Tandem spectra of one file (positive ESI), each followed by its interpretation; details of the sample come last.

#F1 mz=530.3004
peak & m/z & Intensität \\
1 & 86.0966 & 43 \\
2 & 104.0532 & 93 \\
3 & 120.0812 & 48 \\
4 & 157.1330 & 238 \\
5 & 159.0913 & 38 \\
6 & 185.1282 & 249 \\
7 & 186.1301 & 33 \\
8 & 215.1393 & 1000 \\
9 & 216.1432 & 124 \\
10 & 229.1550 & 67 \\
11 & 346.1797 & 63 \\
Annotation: No confident match or formula. Elutes at 240 s.

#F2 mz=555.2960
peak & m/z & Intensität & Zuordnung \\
1 & 457.3288 & 127 & C27H46NaO4+ (loss of H2O4S) \\
2 & 458.3310 & 45 &  \\
3 & 475.3396 & 1000 & C27H48NaO5+ (loss of SO3) \\
4 & 476.3425 & 308 &  \\
5 & 477.3469 & 44 &  \\
Annotation: Likely formula C27H48O8S ([M+Na]+, ion C27H48NaO8S+). Likely class: Steroids and steroid derivatives. Estimated probability 1.00. Elutes at 326 s.

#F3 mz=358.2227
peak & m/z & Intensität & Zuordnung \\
1 & 85.0284 & 1000 & C4H5O2+ \\
2 & 91.0549 & 93 & C7H7+ \\
3 & 105.0696 & 69 & C8H9+ \\
4 & 109.1010 & 157 & C8H13+ \\
5 & 123.1169 & 63 & C9H15+ \\
6 & 133.1007 & 587 & C10H13+ \\
7 & 134.1052 & 106 &  \\
8 & 143.0855 & 95 & C11H11+ \\
9 & 144.1018 & 125 & C7H14NO2+ \\
10 & 151.1116 & 491 & C10H15O+ \\
11 & 157.0493 & 122 & C7H9O4+ \\
12 & 161.0975 & 283 &  \\
13 & 179.1064 & 237 & C11H15O2+ (loss of C7H17NO4) \\
14 & 197.1169 & 226 & C11H17O3+ (loss of C7H15NO3) \\
15 & 215.1290 & 124 & C11H19O4+ (loss of C7H13NO2) \\
16 & 281.1388 & 154 & C15H21O5+ (loss of C3H11NO) \\
17 & 299.1512 & 59 &  \\
18 & 358.2238 & 375 & C18H32NO6+ (precursor) \\
Annotation: Fragments are those of a acylcarnitine. Mass fits CAR 11:2;O2, C18H31NO6, as [M+H]+. Elutes at 246 s.

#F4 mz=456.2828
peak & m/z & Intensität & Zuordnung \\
1 & 86.0967 & 234 & C5H12N+ \\
2 & 110.0696 & 52 &  \\
3 & 116.0706 & 113 & C5H10NO2+ \\
4 & 120.0808 & 40 & C8H10N+ \\
5 & 141.1012 & 120 &  \\
6 & 155.1189 & 128 & C8H15N2O+ \\
7 & 183.1137 & 127 & C9H15N2O2+ \\
8 & 183.1501 & 46 & C10H19N2O+ \\
9 & 199.1807 & 41 & C11H23N2O+ \\
10 & 200.1392 & 1000 & C9H18N3O2+ \\
11 & 201.1427 & 170 &  \\
12 & 213.1237 & 183 & C10H17N2O3+ \\
13 & 217.1336 & 73 & C13H17N2O+ \\
14 & 228.1349 & 252 & C10H18N3O3+ \\
15 & 229.1561 & 229 &  \\
16 & 230.1574 & 39 &  \\
17 & 245.1273 & 36 &  \\
18 & 341.2157 & 50 &  \\
Annotation: Likely formula C21H37N5O6 ([M+H]+, ion C21H38N5O6+). Estimated probability 0.96. Elutes at 232 s.
Chance of each structure for C21H37N5O6 [M+H]+: CC(C)CC(NC(=O)C(N)CC(N)=O)C(=O)NC(CC(C)C)C(=O)N1CCCC1C(=O)O (in silico) (0.05); CCC(C)C(NC(=O)C(N)CC(N)=O)C(=O)NC(CC(C)C)C(=O)N1CCCC1C(=O)O (in silico) (0.04); CCC(C)C(NC(=O)C(CC(C)C)NC(=O)C(N)CC(N)=O)C(=O)N1CCCC1C(=O)O (in silico) (0.03); none of these (0.88)

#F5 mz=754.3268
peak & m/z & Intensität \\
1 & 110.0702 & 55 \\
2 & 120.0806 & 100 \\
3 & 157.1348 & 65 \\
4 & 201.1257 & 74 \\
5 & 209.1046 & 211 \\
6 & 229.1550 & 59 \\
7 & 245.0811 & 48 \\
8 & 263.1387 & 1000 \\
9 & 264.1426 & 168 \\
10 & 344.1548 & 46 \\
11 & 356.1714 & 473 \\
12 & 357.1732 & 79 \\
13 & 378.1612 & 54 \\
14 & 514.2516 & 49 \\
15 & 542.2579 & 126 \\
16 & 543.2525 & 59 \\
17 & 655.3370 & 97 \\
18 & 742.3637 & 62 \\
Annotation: Unknown. Elutes at 250 s.

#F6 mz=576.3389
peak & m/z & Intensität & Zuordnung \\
1 & 86.0964 & 75 & C5H12N+ \\
2 & 110.0713 & 33 &  \\
3 & 120.0808 & 256 & C8H10N+ \\
4 & 121.0840 & 36 &  \\
5 & 130.0662 & 37 &  \\
6 & 166.0873 & 69 & C9H12NO2+ \\
7 & 173.1285 & 431 & C8H17N2O2+ \\
8 & 187.1099 & 51 &  \\
9 & 201.1241 & 299 & C9H17N2O3+ \\
10 & 215.1035 & 113 & C9H15N2O4+ \\
11 & 217.1184 & 1000 & C9H17N2O4+ \\
12 & 218.1235 & 124 &  \\
13 & 229.1181 & 44 & C10H17N2O4+ \\
14 & 233.1647 & 457 & C14H21N2O+ \\
15 & 234.1705 & 58 &  \\
16 & 261.1604 & 380 & C15H21N2O2+ \\
17 & 262.1629 & 64 &  \\
18 & 281.1135 & 81 & C13H17N2O5+ \\
Annotation: Likely formula C29H45N5O7 ([M+H]+, ion C29H46N5O7+). Likely class: Polypeptides. Estimated probability 0.95. Elutes at 245 s.
Chance of each structure for C29H45N5O7 [M+H]+: CCC(C)C(NC(=O)C(N)Cc1ccccc1)C(=O)NC(C(=O)N1CCCC1C(=O)NC(C(=O)O)C(C)O)C(C)C (in silico) (0.09); CC(C)CC(NC(=O)C(N)Cc1ccccc1)C(=O)NC(C(=O)N1CCCC1C(=O)NC(C(=O)O)C(C)O)C(C)C (in silico) (0.03); none of these (0.88)

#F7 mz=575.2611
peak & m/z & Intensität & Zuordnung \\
1 & 115.0505 & 40 & C4H7N2O2+ \\
2 & 132.0813 & 45 & C9H10N+ \\
3 & 159.0909 & 41 & C10H11N2+ \\
4 & 187.0864 & 69 & C11H11N2O+ \\
5 & 188.0706 & 70 & C11H10NO2+ \\
6 & 205.0973 & 140 & C11H13N2O2+ \\
7 & 246.1244 & 152 & C13H16N3O2+ \\
8 & 274.1188 & 81 & C14H16N3O3+ \\
9 & 302.1503 & 1000 & C16H20N3O3+ \\
10 & 303.1528 & 193 &  \\
Annotation: Composition C30H35N6O6+; not identified further. Likely class: Polypeptides. Estimated probability 0.98. Elutes at 259 s.

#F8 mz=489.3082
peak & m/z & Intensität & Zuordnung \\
1 & 86.0971 & 282 & C5H12N+ \\
2 & 116.0709 & 526 & C5H10NO2+ \\
3 & 120.0811 & 669 & C8H10N+ \\
4 & 130.0651 & 235 & C9H8N+ \\
5 & 132.0815 & 100 & C9H10N+ \\
6 & 159.0922 & 578 & C10H11N2+ \\
7 & 170.0602 & 607 & C11H8NO+ \\
8 & 188.0712 & 244 & C11H10NO2+ \\
9 & 199.1809 & 838 & C11H23N2O+ \\
10 & 200.1845 & 132 &  \\
11 & 205.0976 & 181 & C11H13N2O2+ \\
12 & 227.1753 & 591 & C12H23N2O2+ \\
13 & 228.1798 & 104 &  \\
14 & 233.1663 & 115 &  \\
15 & 263.1396 & 563 & C14H19N2O3+ \\
16 & 264.1447 & 143 &  \\
17 & 294.1238 & 130 &  \\
18 & 302.1512 & 1000 & C16H20N3O3+ (loss of C10H21NO2) \\
Annotation: Likely formula C26H40N4O5 ([M+H]+, ion C26H41N4O5+). Likely class: Polypeptides. Estimated probability 0.96. Elutes at 261 s.
Chance of each structure for C26H40N4O5 [M+H]+: CCC(C)C(NC(=O)C(N)CC(C)C)C(=O)NC(Cc1ccccc1)C(=O)N1CCCC1C(=O)O (in silico) (0.07); CC(C)CC(N)C(=O)NC(CC(C)C)C(=O)NC(Cc1ccccc1)C(=O)N1CCCC1C(=O)O (in silico) (0.07); none of these (0.86)

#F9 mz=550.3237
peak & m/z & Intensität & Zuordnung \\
1 & 86.0966 & 797 & C5H12N+ \\
2 & 143.1187 & 181 & C7H15N2O+ \\
3 & 159.0768 & 262 & C6H11N2O3+ \\
4 & 169.1342 & 247 & C9H17N2O+ \\
5 & 171.1144 & 406 &  \\
6 & 187.1447 & 628 & C9H19N2O2+ \\
7 & 197.1292 & 142 & C10H17N2O2+ \\
8 & 215.1403 & 219 &  \\
9 & 217.1155 & 192 &  \\
10 & 226.1540 & 472 &  \\
11 & 244.1646 & 187 &  \\
12 & 254.1500 & 1000 & C12H20N3O3+ \\
13 & 272.1613 & 783 & C12H22N3O4+ \\
14 & 273.1633 & 174 &  \\
15 & 279.1695 & 245 &  \\
16 & 339.2406 & 531 &  \\
17 & 357.2477 & 147 &  \\
18 & 367.2300 & 271 &  \\
Annotation: Likely formula C27H43N5O7 ([M+H]+, ion C27H44N5O7+). Likely class: Polypeptides. Estimated probability 0.96. Elutes at 251 s.

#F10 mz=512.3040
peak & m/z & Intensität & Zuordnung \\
1 & 138.0211 & 196 & C3H8NO3S+ \\
2 & 145.1018 & 78 & C11H13+ \\
3 & 147.1157 & 135 &  \\
4 & 149.1319 & 134 & C11H17+ \\
5 & 156.0328 & 1000 & C3H10NO4S+ \\
6 & 159.1158 & 82 &  \\
7 & 175.1487 & 118 & C13H19+ \\
8 & 201.1639 & 188 & C15H21+ \\
9 & 215.1784 & 94 &  \\
10 & 238.0757 & 87 & C8H16NO5S+ \\
11 & 321.2585 & 162 & C24H33+ (loss of C3H13NO6S) \\
12 & 337.2394 & 94 &  \\
13 & 339.2688 & 264 & C24H35O+ (loss of C3H11NO5S) \\
14 & 397.3109 & 88 &  \\
15 & 399.3260 & 145 &  \\
16 & 415.3171 & 92 &  \\
17 & 494.2947 & 426 & C27H44NO5S+ (loss of H2O) \\
18 & 495.2975 & 170 &  \\
Annotation: Composition C27H46NO6S+; not identified further. Likely class: Steroids and steroid derivatives. Estimated probability 0.99. Elutes at 311 s.

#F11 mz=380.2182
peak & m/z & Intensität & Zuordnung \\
1 & 86.0971 & 152 & C5H12N+ \\
2 & 101.0711 & 109 & C4H9N2O+ \\
3 & 120.0817 & 93 & C8H10N+ \\
4 & 142.1227 & 191 & C8H16NO+ \\
5 & 143.1166 & 78 &  \\
6 & 144.0799 & 30 &  \\
7 & 169.1347 & 44 & C9H17N2O+ \\
8 & 187.1446 & 1000 & C9H19N2O2+ (loss of C10H11NO3) \\
9 & 188.1481 & 161 &  \\
Annotation: Likely formula C19H29N3O5 ([M+H]+, ion C19H30N3O5+). Likely class: Polypeptides. Estimated probability 0.98. Elutes at 232 s.
Chance of each structure for C19H29N3O5 [M+H]+: Thr-Ile-Phe, CCC(C)C(NC(=O)C(N)C(C)O)C(=O)NC(Cc1ccccc1)C(=O)O (0.44); Thr-Leu-Phe, CC(C)CC(NC(=O)C(N)C(C)O)C(=O)NC(Cc1ccccc1)C(=O)O (0.07); none of these (0.49)

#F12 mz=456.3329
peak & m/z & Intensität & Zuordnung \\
1 & 85.0287 & 390 & C4H5O2+ \\
2 & 107.0847 & 45 & C8H11+ \\
3 & 109.1034 & 42 &  \\
4 & 121.1016 & 97 & C9H13+ \\
5 & 133.1019 & 60 & C10H13+ \\
6 & 135.1171 & 122 & C10H15+ \\
7 & 144.1024 & 137 & C7H14NO2+ \\
8 & 147.1177 & 47 & C11H15+ \\
9 & 149.1316 & 52 & C11H17+ \\
10 & 159.1162 & 40 & C12H15+ \\
11 & 161.1339 & 61 &  \\
12 & 165.1270 & 85 & C11H17O+ \\
13 & 259.2082 & 56 &  \\
14 & 277.2160 & 230 & C18H29O2+ (loss of C7H17NO4) \\
15 & 278.2189 & 52 &  \\
16 & 361.2365 & 69 & C22H33O4+ (loss of C3H13NO2) \\
17 & 379.2454 & 86 &  \\
18 & 456.3331 & 1000 & C25H46NO6+ (precursor) \\
Annotation: Lipid: CAR 18:2;O2 (C25H45NO6, [M+H]+). Elutes at 319 s.

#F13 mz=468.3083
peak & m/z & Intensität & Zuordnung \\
1 & 86.0970 & 115 & C5H12N+ \\
2 & 95.0607 & 56 & C5H7N2+ \\
3 & 102.0554 & 44 & C4H8NO2+ \\
4 & 109.1025 & 94 &  \\
5 & 110.0713 & 639 & C5H8N3+ \\
6 & 112.0877 & 43 & C5H10N3+ \\
7 & 120.0824 & 56 &  \\
8 & 129.1000 & 41 &  \\
9 & 139.1139 & 52 &  \\
10 & 156.0761 & 460 & C6H10N3O2+ \\
11 & 157.0795 & 74 &  \\
12 & 171.1016 & 46 & C9H15O3+ \\
13 & 199.1808 & 96 & C11H23N2O+ \\
14 & 227.1773 & 60 &  \\
15 & 422.3037 & 459 & C23H40N3O4+ (loss of CH2O2) \\
16 & 423.3014 & 149 &  \\
17 & 424.3121 & 47 &  \\
18 & 468.3057 & 1000 & C24H42N3O6+ (precursor) \\
Annotation: Likely formula C24H41N3O6 ([M+H]+, ion C24H42N3O6+). Estimated probability 0.92. Elutes at 264 s.

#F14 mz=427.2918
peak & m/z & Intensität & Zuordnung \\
1 & 86.0975 & 122 & C5H12N+ \\
2 & 116.0703 & 105 & C5H10NO2+ \\
3 & 120.0811 & 36 &  \\
4 & 169.1338 & 650 & C9H17N2O+ \\
5 & 170.1365 & 87 &  \\
6 & 185.1649 & 178 & C10H21N2O+ \\
7 & 197.1286 & 344 & C10H17N2O2+ \\
8 & 198.1319 & 56 &  \\
9 & 215.1392 & 1000 & C10H19N2O3+ \\
10 & 216.1429 & 110 &  \\
11 & 229.1563 & 70 &  \\
12 & 310.2127 & 39 &  \\
Annotation: Likely formula C21H38N4O5 ([M+H]+, ion C21H39N4O5+). Likely class: Polypeptides. Estimated probability 0.95. Elutes at 230 s.
Chance of each structure for C21H38N4O5 [M+H]+: CC(C)CC(NC(=O)C(N)C(C)C)C(=O)N1CCCC1C(=O)NC(C(=O)O)C(C)C (0.06); CCC(C)C(NC(=O)C(N)C(C)C)C(=O)N1CCCC1C(=O)NC(C(=O)O)C(C)C (in silico) (0.05); CC(C)CC(N)C(=O)NC(C(=O)N1CCCC1C(=O)NC(C(=O)O)C(C)C)C(C)C (in silico) (0.03); none of these (0.86)

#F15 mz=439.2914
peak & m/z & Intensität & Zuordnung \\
1 & 86.0964 & 210 & C5H12N+ \\
2 & 116.0710 & 209 & C5H10NO2+ \\
3 & 120.0811 & 48 & C8H10N+ \\
4 & 183.1494 & 1000 & C10H19N2O+ \\
5 & 184.1524 & 194 &  \\
6 & 187.1420 & 71 &  \\
7 & 199.1829 & 53 &  \\
8 & 211.1444 & 718 & C11H19N2O2+ \\
9 & 212.1461 & 100 &  \\
10 & 213.1530 & 47 &  \\
11 & 215.1396 & 110 & C10H19N2O3+ \\
12 & 229.1549 & 648 & C11H21N2O3+ \\
13 & 230.1597 & 83 &  \\
14 & 239.0831 & 44 &  \\
15 & 324.2291 & 65 & C17H30N3O3+ (loss of C5H9NO2) \\
16 & 326.2080 & 120 & C16H28N3O4+ (loss of C6H11NO) \\
17 & 439.2946 & 36 & C22H39N4O5+ (precursor) \\
Annotation: Likely formula C22H38N4O5 ([M+H]+, ion C22H39N4O5+). Likely class: Polypeptides. Estimated probability 0.99. Elutes at 238 s.
Chance of each structure for C22H38N4O5 [M+H]+: CCC(C)C(N)C(=O)N1CCCC1C(=O)NC(CC(C)C)C(=O)N1CCCC1C(=O)O (in silico) (0.07); CC(C)CC(N)C(=O)N1CCCC1C(=O)NC(CC(C)C)C(=O)N1CCCC1C(=O)O (in silico) (0.06); CCC(C)C(NC(=O)C1CCCN1C(=O)C(N)CC(C)C)C(=O)N1CCCC1C(=O)O (in silico) (0.04); none of these (0.83)

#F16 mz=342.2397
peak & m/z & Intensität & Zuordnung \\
1 & 85.0286 & 53 & C4H5O2+ \\
2 & 86.0969 & 125 & C5H12N+ \\
3 & 120.0812 & 98 & C8H10N+ \\
4 & 183.1494 & 141 & C10H19N2O+ (loss of C7H13NO3) \\
5 & 229.1549 & 1000 & C11H21N2O3+ (loss of C6H11NO) \\
6 & 230.1565 & 59 &  \\
Annotation: [M+H]+ of C17H31N3O4: diprotin A, CCC(C)C(N)C(=O)N1CCCC1C(=O)NC(C(=O)O)C(C)CC, or an isomer much like it. Likely class: Carboxylic acids and derivatives. Estimated probability 0.97. Elutes at 229 s.
Chance of each structure for C17H31N3O4 [M+H]+: diprotin A, CCC(C)C(N)C(=O)N1CCCC1C(=O)NC(C(=O)O)C(C)CC (0.19); Leu-Pro-Ile, CCC(C)C(NC(=O)C1CCCN1C(=O)C(N)CC(C)C)C(=O)O (0.07); Ile-Pro-Leu, CCC(C)C(N)C(=O)N1CCCC1C(=O)NC(CC(C)C)C(=O)O (0.06); Leu-Pro-Leu, CC(C)CC(N)C(=O)N1CCCC1C(=O)NC(CC(C)C)C(=O)O (0.05); none of these (0.63)

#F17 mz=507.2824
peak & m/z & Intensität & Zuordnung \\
1 & 86.0967 & 294 & C5H12N+ \\
2 & 87.0991 & 36 &  \\
3 & 120.0808 & 1000 & C8H10N+ \\
4 & 121.0849 & 95 &  \\
5 & 132.1019 & 77 & C6H14NO2+ \\
6 & 187.1074 & 51 & C8H15N2O3+ \\
7 & 201.1242 & 135 & C9H17N2O3+ \\
8 & 212.0931 & 77 &  \\
9 & 217.0979 & 61 & C12H13N2O2+ \\
10 & 229.1182 & 49 & C10H17N2O4+ \\
11 & 233.1652 & 582 & C14H21N2O+ \\
12 & 234.1683 & 95 &  \\
13 & 235.1088 & 96 & C12H15N2O3+ \\
14 & 247.1290 & 234 & C10H19N2O5+ \\
15 & 261.1609 & 107 & C15H21N2O2+ \\
16 & 263.1024 & 182 & C13H15N2O4+ \\
17 & 376.1876 & 65 & C19H26N3O5+ (loss of C6H13NO2) \\
18 & 394.1937 & 42 &  \\
Annotation: Likely formula C25H38N4O7 ([M+H]+, ion C25H39N4O7+). Likely class: Polypeptides. Estimated probability 0.99. Elutes at 258 s.

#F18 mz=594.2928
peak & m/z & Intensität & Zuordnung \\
1 & 86.0962 & 203 & C5H12N+ \\
2 & 120.0810 & 483 & C8H10N+ \\
3 & 130.0666 & 181 &  \\
4 & 132.0818 & 91 & C9H10N+ \\
5 & 159.0921 & 109 & C10H11N2+ \\
6 & 188.0715 & 476 & C11H10NO2+ \\
7 & 205.0968 & 434 & C11H13N2O2+ \\
8 & 233.1655 & 1000 & C14H21N2O+ \\
9 & 234.1672 & 243 &  \\
10 & 249.1231 & 246 & C13H17N2O3+ \\
11 & 261.1588 & 503 &  \\
12 & 262.1624 & 107 &  \\
13 & 270.1242 & 257 & C15H16N3O2+ \\
14 & 277.1179 & 276 & C14H17N2O4+ \\
15 & 316.1302 & 973 & C16H18N3O4+ \\
16 & 317.1329 & 233 &  \\
17 & 334.1392 & 215 & C16H20N3O5+ \\
18 & 390.2048 & 126 &  \\
Annotation: Likely formula C31H39N5O7 ([M+H]+, ion C31H40N5O7+). Likely class: Polypeptides. Estimated probability 0.98. Elutes at 262 s.
Chance of each structure for C31H39N5O7 [M+H]+: CC(C)CC(N)C(=O)NC(Cc1ccccc1)C(=O)NC(CCC(=O)O)C(=O)NC(Cc1c[nH]c2ccccc12)C(=O)O (in silico) (0.09); CCC(C)C(N)C(=O)NC(Cc1ccccc1)C(=O)NC(CCC(=O)O)C(=O)NC(Cc1c[nH]c2ccccc12)C(=O)O (in silico) (0.06); none of these (0.85)

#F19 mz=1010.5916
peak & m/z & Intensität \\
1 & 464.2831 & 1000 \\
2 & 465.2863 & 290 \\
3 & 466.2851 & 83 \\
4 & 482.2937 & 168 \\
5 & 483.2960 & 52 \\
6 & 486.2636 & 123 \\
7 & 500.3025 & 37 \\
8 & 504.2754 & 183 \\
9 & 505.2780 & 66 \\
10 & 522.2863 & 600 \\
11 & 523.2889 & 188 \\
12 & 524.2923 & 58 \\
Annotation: No confident match or formula. Elutes at 318 s.

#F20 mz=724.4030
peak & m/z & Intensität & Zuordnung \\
1 & 86.0969 & 115 & C5H12N+ \\
2 & 155.0839 & 192 &  \\
3 & 183.1506 & 223 &  \\
4 & 211.1438 & 201 & C11H19N2O2+ \\
5 & 217.1368 & 128 &  \\
6 & 245.1314 & 154 &  \\
7 & 252.1366 & 151 &  \\
8 & 268.1669 & 117 &  \\
9 & 302.1485 & 107 &  \\
10 & 337.2236 & 1000 &  \\
11 & 338.2201 & 209 &  \\
12 & 365.2181 & 977 &  \\
13 & 366.2242 & 220 &  \\
14 & 399.2063 & 194 & C26H27N2O2+ \\
15 & 480.2815 & 925 & C23H38N5O6+ \\
16 & 481.2843 & 261 &  \\
17 & 609.3439 & 138 &  \\
18 & 724.4000 & 424 & C37H54N7O8+ (precursor) \\
Annotation: Likely formula C37H53N7O8 ([M+H]+, ion C37H54N7O8+). Likely class: Polypeptides. Estimated probability 0.98. Elutes at 251 s.
Chance of each structure for C37H53N7O8 [M+H]+: CCC(C)C(NC(=O)C1CCCN1C(=O)CNC(=O)C1CCCN1C(=O)C(Cc1ccccc1)NC(=O)C1CCCN1)C(=O)N1CCCC1C(=O)O (in silico) (0.15); CC(C)CC(NC(=O)C1CCCN1C(=O)CNC(=O)C1CCCN1C(=O)C(Cc1ccccc1)NC(=O)C1CCCN1)C(=O)N1CCCC1C(=O)O (in silico) (0.03); none of these (0.82)

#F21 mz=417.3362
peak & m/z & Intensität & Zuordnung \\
1 & 107.0853 & 194 & C8H11+ \\
2 & 119.0837 & 142 &  \\
3 & 145.1019 & 288 & C11H13+ \\
4 & 147.1173 & 195 & C11H15+ \\
5 & 159.1166 & 262 & C12H15+ \\
6 & 161.1326 & 164 & C12H17+ \\
7 & 173.1315 & 178 &  \\
8 & 187.1487 & 137 & C14H19+ \\
9 & 199.1470 & 151 &  \\
10 & 213.1629 & 156 &  \\
11 & 227.1806 & 152 & C17H23+ (loss of C10H22O3) \\
12 & 231.1716 & 124 &  \\
13 & 255.2078 & 186 &  \\
14 & 291.2331 & 126 & C19H31O2+ (loss of C8H14O) \\
15 & 305.2482 & 211 & C20H33O2+ (loss of C7H12O) \\
16 & 399.3262 & 1000 & C27H43O2+ (loss of H2O) \\
17 & 400.3286 & 260 &  \\
18 & 417.3363 & 150 & C27H45O3+ (precursor) \\
Annotation: Composition C27H45O3+; not identified further. Likely class: Steroids and steroid derivatives. Possibly formed in the source. Estimated probability 1.00. Elutes at 326 s.

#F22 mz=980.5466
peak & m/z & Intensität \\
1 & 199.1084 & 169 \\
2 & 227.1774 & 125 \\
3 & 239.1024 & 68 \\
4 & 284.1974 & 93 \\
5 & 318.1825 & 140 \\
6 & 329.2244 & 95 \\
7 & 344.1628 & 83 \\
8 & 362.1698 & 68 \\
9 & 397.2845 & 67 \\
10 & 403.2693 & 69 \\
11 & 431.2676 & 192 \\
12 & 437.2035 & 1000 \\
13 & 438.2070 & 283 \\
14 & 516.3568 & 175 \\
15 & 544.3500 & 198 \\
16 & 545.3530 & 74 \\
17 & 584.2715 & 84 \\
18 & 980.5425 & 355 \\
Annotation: No annotation. Elutes at 270 s.

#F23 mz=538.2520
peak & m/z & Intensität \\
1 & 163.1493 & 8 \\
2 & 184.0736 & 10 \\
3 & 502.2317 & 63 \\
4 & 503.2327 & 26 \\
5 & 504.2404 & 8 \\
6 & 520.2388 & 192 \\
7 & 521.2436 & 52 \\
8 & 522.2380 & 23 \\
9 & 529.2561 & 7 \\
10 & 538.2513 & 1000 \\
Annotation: No confident match or formula. Elutes at 319 s.

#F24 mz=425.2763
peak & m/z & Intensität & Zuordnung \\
1 & 86.0965 & 96 & C5H12N+ \\
2 & 116.0704 & 225 & C5H10NO2+ \\
3 & 169.1335 & 1000 & C9H17N2O+ \\
4 & 170.1374 & 59 &  \\
5 & 185.1650 & 110 & C10H21N2O+ \\
6 & 197.1284 & 472 & C10H17N2O2+ \\
7 & 198.1321 & 67 &  \\
8 & 211.1446 & 43 & C11H19N2O2+ \\
9 & 213.1623 & 31 &  \\
10 & 215.1389 & 403 & C10H19N2O3+ \\
11 & 229.1548 & 136 & C11H21N2O3+ (loss of C10H16N2O2) \\
12 & 310.2120 & 82 & C16H28N3O3+ (loss of C5H9NO2) \\
Annotation: Likely formula C21H36N4O5 ([M+H]+, ion C21H37N4O5+). Estimated probability 0.99. Elutes at 229 s.
Chance of each structure for C21H36N4O5 [M+H]+: CC(C)CC(NC(=O)C(NC(=O)C1CCCN1)C(C)C)C(=O)N1CCCC1C(=O)O (in silico) (0.07); CCC(C)C(NC(=O)C(NC(=O)C1CCCN1)C(C)C)C(=O)N1CCCC1C(=O)O (in silico) (0.05); none of these (0.88)

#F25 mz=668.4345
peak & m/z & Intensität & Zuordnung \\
1 & 86.0964 & 139 & C5H12N+ \\
2 & 120.0819 & 98 &  \\
3 & 136.0755 & 82 & C8H10NO+ \\
4 & 157.1331 & 281 & C8H17N2O+ \\
5 & 169.1344 & 831 & C9H17N2O+ \\
6 & 170.1355 & 94 &  \\
7 & 175.1091 & 141 &  \\
8 & 183.1481 & 82 &  \\
9 & 185.1283 & 427 & C9H17N2O2+ \\
10 & 197.1282 & 901 & C10H17N2O2+ \\
11 & 211.1437 & 112 & C11H19N2O2+ \\
12 & 296.1980 & 508 & C15H26N3O3+ \\
13 & 299.2187 & 85 & C13H27N6O2+ \\
14 & 371.2304 & 1000 &  \\
15 & 372.2303 & 188 & C23H32O4+• \\
16 & 395.2629 & 97 &  \\
17 & 480.3160 & 95 &  \\
18 & 494.3295 & 110 & C20H44N7O7+ (loss of C12H14O) \\
Annotation: Likely formula C32H57N7O8 ([M+H]+, ion C32H58N7O8+). Likely class: Polypeptides. Estimated probability 0.97. Elutes at 255 s.

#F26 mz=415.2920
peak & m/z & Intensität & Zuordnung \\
1 & 86.0966 & 810 & C5H12N+ \\
2 & 87.0987 & 63 &  \\
3 & 141.1031 & 69 & C7H13N2O+ \\
4 & 159.0916 & 90 & C10H11N2+ \\
5 & 189.1236 & 310 & C8H17N2O3+ \\
6 & 199.1804 & 1000 & C11H23N2O+ \\
7 & 200.1853 & 127 &  \\
8 & 227.1748 & 307 & C12H23N2O2+ (loss of C8H16N2O3) \\
9 & 228.1775 & 43 &  \\
10 & 272.1727 & 31 &  \\
Annotation: Likely formula C20H38N4O5 ([M+H]+, ion C20H39N4O5+). Likely class: Polypeptides. Estimated probability 0.98. Elutes at 240 s.

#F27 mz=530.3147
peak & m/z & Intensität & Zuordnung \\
1 & 138.0221 & 194 & C3H8NO3S+ \\
2 & 149.1329 & 110 & C11H17+ \\
3 & 156.0330 & 1000 & C3H10NO4S+ \\
4 & 161.1340 & 135 &  \\
5 & 175.1493 & 157 &  \\
6 & 189.1636 & 135 & C14H21+ \\
7 & 201.1657 & 178 &  \\
8 & 215.1805 & 205 & C16H23+ \\
9 & 238.0758 & 151 &  \\
10 & 255.2107 & 182 & C19H27+ \\
11 & 321.2595 & 160 &  \\
12 & 339.2686 & 255 & C24H35O+ (loss of C3H13NO6S) \\
13 & 397.3098 & 235 &  \\
14 & 399.3267 & 511 &  \\
15 & 400.3288 & 207 &  \\
16 & 415.3196 & 289 &  \\
17 & 494.2928 & 757 & C27H44NO5S+ (loss of 2 H2O) \\
18 & 495.2958 & 218 &  \\
Annotation: Likely formula C27H47NO7S ([M+H]+, ion C27H48NO7S+). Likely class: Steroids and steroid derivatives. Estimated probability 0.91. Elutes at 312 s.
Chance of each structure for C27H47NO7S [M+H]+: CC(CCC(=O)NC(CO)CS(=O)(=O)O)C1CCC2C3CCC4CC(O)CCC4(C)C3CC(O)C12C (0.13); CC(CCC(=O)NC(CO)CS(=O)(=O)O)C1CCC2C3C(O)CC4CC(O)CCC4(C)C3CCC12C (in silico) (0.08); CC(CCC(=O)NCC(O)CS(=O)(=O)O)C1CCC2C3C(O)CC4CC(O)CCC4(C)C3CCC12C (in silico) (0.03); none of these (0.76)

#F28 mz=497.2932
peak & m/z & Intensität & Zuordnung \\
1 & 107.0856 & 93 & C8H11+ \\
2 & 145.1016 & 196 & C11H13+ \\
3 & 147.1168 & 136 & C11H15+ \\
4 & 159.1169 & 192 & C12H15+ \\
5 & 161.1327 & 108 & C12H17+ \\
6 & 173.1327 & 99 & C13H17+ \\
7 & 199.1486 & 98 & C15H19+ \\
8 & 213.1647 & 145 & C16H21+ \\
9 & 227.1801 & 96 & C17H23+ \\
10 & 253.1950 & 94 & C19H25+ \\
11 & 255.2107 & 101 & C19H27+ \\
12 & 291.2319 & 167 & C19H31O2+ \\
13 & 305.2477 & 131 & C20H33O2+ (loss of C7H12O4S) \\
14 & 399.3258 & 1000 & C27H43O2+ (loss of H2O4S) \\
15 & 400.3293 & 315 &  \\
16 & 417.3361 & 564 & C27H45O3+ (loss of SO3) \\
17 & 418.3393 & 160 &  \\
18 & 464.2824 & 110 &  \\
Annotation: Composition C27H45O6S+; not identified further. Likely class: Steroids and steroid derivatives. Estimated probability 1.00. Elutes at 325 s.

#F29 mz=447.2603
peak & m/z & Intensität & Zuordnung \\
1 & 86.0974 & 128 & C5H12N+ \\
2 & 110.0708 & 46 & C5H8N3+ \\
3 & 116.0686 & 41 &  \\
4 & 120.0812 & 608 & C8H10N+ \\
5 & 121.0845 & 58 &  \\
6 & 130.0647 & 44 & C9H8N+ \\
7 & 136.0764 & 54 & C8H10NO+ \\
8 & 187.1081 & 1000 & C8H15N2O3+ \\
9 & 188.1098 & 90 &  \\
10 & 203.0996 & 35 &  \\
11 & 215.1399 & 44 & C10H19N2O3+ \\
12 & 229.1537 & 34 &  \\
13 & 233.1659 & 85 & C14H21N2O+ \\
14 & 234.1690 & 32 &  \\
15 & 322.1886 & 55 &  \\
Annotation: Likely formula C23H34N4O5 ([M+H]+, ion C23H35N4O5+). Likely class: Polypeptides. Estimated probability 0.96. Elutes at 225 s.
Chance of each structure for C23H34N4O5 [M+H]+: CCC(C)C(NC(=O)C(N)Cc1ccccc1)C(=O)N1CCCC1C(=O)NC(C)C(=O)O (in silico) (0.07); CC(C)CC(NC(=O)C(N)Cc1ccccc1)C(=O)N1CCCC1C(=O)NC(C)C(=O)O (in silico) (0.04); none of these (0.89)

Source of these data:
Species: Kyphosus
MS platform: maXis
Gut section: midgut 2
Method: polar C18, ESI positive, DDA, maXis HD
Material: gut digesta
Extract: 50% MeOH/H2O
Data set: Fishgut Samples from Kona June 2019
Tags: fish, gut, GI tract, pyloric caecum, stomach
